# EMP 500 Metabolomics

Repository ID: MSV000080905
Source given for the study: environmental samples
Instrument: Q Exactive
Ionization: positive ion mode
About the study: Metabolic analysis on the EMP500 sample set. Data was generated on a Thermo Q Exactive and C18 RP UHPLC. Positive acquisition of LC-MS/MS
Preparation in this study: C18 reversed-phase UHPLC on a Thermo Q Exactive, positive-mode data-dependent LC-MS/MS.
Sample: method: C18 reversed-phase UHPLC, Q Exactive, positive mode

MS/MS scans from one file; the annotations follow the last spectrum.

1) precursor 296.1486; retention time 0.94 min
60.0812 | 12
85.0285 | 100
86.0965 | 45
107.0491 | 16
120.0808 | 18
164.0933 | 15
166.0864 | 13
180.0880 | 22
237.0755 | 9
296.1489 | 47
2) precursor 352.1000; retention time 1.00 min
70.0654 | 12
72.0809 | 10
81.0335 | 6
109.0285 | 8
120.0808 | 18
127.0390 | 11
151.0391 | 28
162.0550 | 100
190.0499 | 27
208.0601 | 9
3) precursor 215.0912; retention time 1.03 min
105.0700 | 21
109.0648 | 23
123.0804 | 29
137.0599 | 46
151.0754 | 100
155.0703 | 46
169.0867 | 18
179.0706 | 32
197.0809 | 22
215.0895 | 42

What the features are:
1 (296.1486): Composition C15H22NO5+; not identified further.
Possible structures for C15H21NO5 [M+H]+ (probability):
  0.23 4-hydroxyphenylacetoylcarnitine, C[N+](C)(C)CC(CC(=O)[O-])OC(=O)Cc1ccc(O)cc1
  0.03 C[N+](C)(C)CC(CC(=O)[O-])OC(=O)Cc1cccc(O)c1 (in silico)
  0.74 none of these
Annotated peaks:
  m/z 60.0812 C3H10N+
  m/z 85.0285 C4H5O2+
  m/z 86.0965 C5H12N+
  m/z 107.0491 C7H7O+ (loss of C8H15NO4)
  m/z 120.0808 C8H10N+ (loss of C7H12O5)
  m/z 166.0864 C9H12NO2+ (loss of C6H10O3)
  m/z 237.0755 C12H13O5+ (loss of C3H9N)
  m/z 296.1489 C15H22NO5+ precursor
2 (352.1000): Composition C16H18NO8+; not identified further.
Annotated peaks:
  m/z 70.0654 C4H8N+
  m/z 72.0809 C4H10N+
  m/z 81.0335 C5H5O+
  m/z 109.0285 C6H5O2+
  m/z 120.0808 C8H10N+
  m/z 127.0390 C6H7O3+
  m/z 151.0391 C8H7O3+
  m/z 162.0550 C9H8NO2+ (loss of C7H10O6)
  m/z 190.0499 C10H8NO3+ (loss of C6H10O5)
  m/z 208.0601 C10H10NO4+ (loss of C6H8O4)
3 (215.0912): Formula only (level 4): C10H14O5, [M+H]+.
Annotated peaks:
  m/z 105.0700 C8H9+ (loss of C2H6O5)
  m/z 109.0648 C7H9O+ (loss of C3H6O4)
  m/z 123.0804 C8H11O+ (loss of C2H4O4)
  m/z 137.0599 C8H9O2+ (loss of C2H6O3)
  m/z 151.0754 C9H11O2+ (loss of CH2O2 + H2O)
  m/z 155.0703 C8H11O3+ (loss of C2H4O2)
  m/z 169.0867 C9H13O3+ (loss of CH2O2)
  m/z 179.0706 C10H11O3+ (loss of 2 H2O)
  m/z 197.0809 C10H13O4+ (loss of H2O)
  m/z 215.0895 C10H15O5+ precursor
